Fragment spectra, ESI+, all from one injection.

{"Id": "S1", "PrecursorMz": 618.2396, "Charge": "1+", "ms2": [[149.0597, 20, "C9H9O2+"], [153.0545, 13, "C8H9O3+"], [166.0862, 26, "C9H12NO2+"], [167.0701, 4], [177.0547, 3], [195.0651, 94, "C10H11O4+"], [209.0808, 3], [212.0916, 100, "C10H14NO4+"], [227.0914, 4, "C11H15O5+"]]}
Call: Ion formula probably C27H40NO15+. Retention time: 2.3 min.

{"Id": "S2", "PrecursorMz": 588.2292, "Charge": "1+", "ms2": [[137.0597, 2], [149.0597, 20, "C9H9O2+"], [153.0545, 13, "C8H9O3+"], [166.0862, 26, "C9H12NO2+"], [179.0699, 4], [195.0651, 89, "C10H11O4+"], [212.0916, 100, "C10H14NO4+"]]}
Call: The ion is best explained as C26H38NO14+. Retention time: 2.3 min.

{"Id": "S3", "PrecursorMz": 470.1446, "Charge": "1+", "ms2": [[107.0494, 9, "C7H7O+"], [243.0650, 15, "C14H11O4+"], [270.0758, 30, "C15H12NO4+"], [283.0597, 4, "C16H11O5+ (loss of C8H13NO4)"], [288.0866, 11, "C15H14NO5+ (loss of C9H10O4)"], [300.0862, 3], [334.0918, 100, "C16H16NO7+ (loss of C8H8O2)"], [337.2171, 3], [346.0914, 7, "C17H16NO7+ (loss of C7H8O2)"], [389.1021, 9, "C23H17O6+ (loss of CH7NO3)"], [406.1284, 5, "C23H20NO6+ (loss of CH2O2 + H2O)"], [417.0987, 2], [435.1071, 2], [452.1330, 8, "C24H22NO8+ (loss of H2O)"]]}
Call: Ion formula probably C24H24NO9+. Retention time: 3.2 min.

{"Id": "S4", "PrecursorMz": 466.1345, "Charge": "1+", "ms2": [[107.0494, 81, "C7H7O+"], [233.0442, 13, "C12H9O5+"], [261.0390, 17, "C13H9O6+"], [267.0500, 14, "C12H11O7+ (loss of C9H13NO4)"], [277.0334, 9, "C13H9O7+ (loss of C8H15NO4)"], [279.0500, 7, "C13H11O7+ (loss of C8H13NO4)"], [295.0438, 23, "C13H11O8+ (loss of C8H13NO3)"], [297.0595, 42, "C13H13O8+ (loss of C8H11NO3)"], [313.0549, 100, "C13H13O9+ (loss of C8H11NO2)"], [337.0929, 12, "C16H17O8+ (loss of C5H7NO3)"], [337.1320, 11, "C20H19NO4+•"], [337.1996, 6], [413.0854, 13, "C21H17O9+ (loss of 2 H2O + NH3)"], [431.0978, 14, "C21H19O10+ (loss of H2O + NH3)"]]}
Call: Likely formula C21H20O11 ([M+NH4]+, ion C21H24NO11+). Class: Flavonoids. Retention time: 3.5 min.

{"Id": "S5", "PrecursorMz": 617.1472, "Charge": "1+", "ms2": [[407.0740, 5], [431.0736, 4], [449.0794, 4], [463.1561, 6], [479.0938, 23], [497.1060, 21], [509.1059, 29, "C24H25BrF3N2O2+ (loss of C3H8O4)"], [521.1046, 6, "C25H25BrF3N2O2+ (loss of C2H8O4)"], [527.1165, 15], [563.1148, 8, "C27H27BrF3N2O3+ (loss of 3 H2O)"], [581.1264, 30, "C27H29BrF3N2O4+ (loss of 2 H2O)"], [599.1362, 100, "C27H31BrF3N2O5+ (loss of H2O)"], [599.2293, 5], [617.1438, 61, "precursor"]]}
Call: Level 4: C27H33BrF3N2O6+. Retention time: 3.8 min.

{"Id": "S6", "PrecursorMz": 663.1529, "Charge": "1+", "ms2": [[52.0029, 5], [79.0797, 6], [104.9325, 5], [225.2071, 6], [317.0839, 47, "C11H18NaO9+"], [337.1327, 10], [369.0576, 29, "C17H14NaO8+"], [442.8801, 7], [457.8875, 7], [563.6033, 8], [625.9936, 7], [663.1507, 100, "precursor"]]}
Call: The ion is C28H32NaO17+. Retention time: 4.4 min.

{"Id": "S7", "PrecursorMz": 468.1288, "Charge": "1+", "ms2": [[107.0495, 12, "C7H7O+"], [242.0816, 6, "C14H12NO3+"], [268.0601, 19, "C15H10NO4+"], [270.0759, 45, "C15H12NO4+ (loss of C9H10O5)"], [272.0911, 19, "C15H14NO4+ (loss of C9H8O5)"], [286.0706, 5, "C15H12NO5+ (loss of C9H10O4)"], [314.0656, 100, "C16H12NO6+ (loss of C8H10O3)"], [326.0653, 16, "C17H12NO6+ (loss of C7H10O3)"], [332.0761, 12, "C16H14NO7+ (loss of C8H8O2)"], [364.1171, 6, "C21H18NO5+ (loss of C3H4O4)"], [378.1327, 10, "C22H20NO5+ (loss of C2H2O4)"], [406.1278, 43, "C23H20NO6+ (loss of CH2O3)"], [450.1176, 36, "C24H20NO8+ (loss of H2O)"], [468.1288, 50, "precursor"]]}
Call: Ion formula probably C24H22NO9+. Retention time: 4.5 min.

{"Id": "S8", "PrecursorMz": 429.1912, "Charge": "1+", "ms2": [[107.0494, 100, "C7H7O+"], [139.0388, 8, "C7H7O3+"], [149.0597, 24, "C9H9O2+"], [151.0389, 34, "C8H7O3+"], [153.0545, 10, "C8H9O3+"], [163.0388, 25, "C9H7O3+"], [247.1327, 66, "C15H19O3+ (loss of C9H10O4)"], [257.1174, 6, "C16H17O3+ (loss of C8H12O4)"], [269.0804, 23, "C16H13O4+ (loss of C8H16O3)"], [275.1275, 88, "C16H19O4+ (loss of C8H10O3)"], [287.0913, 77, "C16H15O5+ (loss of C8H14O2)"], [293.1381, 95, "C16H21O5+ (loss of C8H8O2)"], [305.1381, 18, "C17H21O5+ (loss of C7H8O2)"], [393.1679, 12]]}
Call: Ion formula probably C24H29O7+. Retention time: 4.8 min.

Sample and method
Organism: Goeppertia zebrina
Acquired on: Orbitrap Fusion
Material: leaf
Setting: botanical garden, adult live plants
Data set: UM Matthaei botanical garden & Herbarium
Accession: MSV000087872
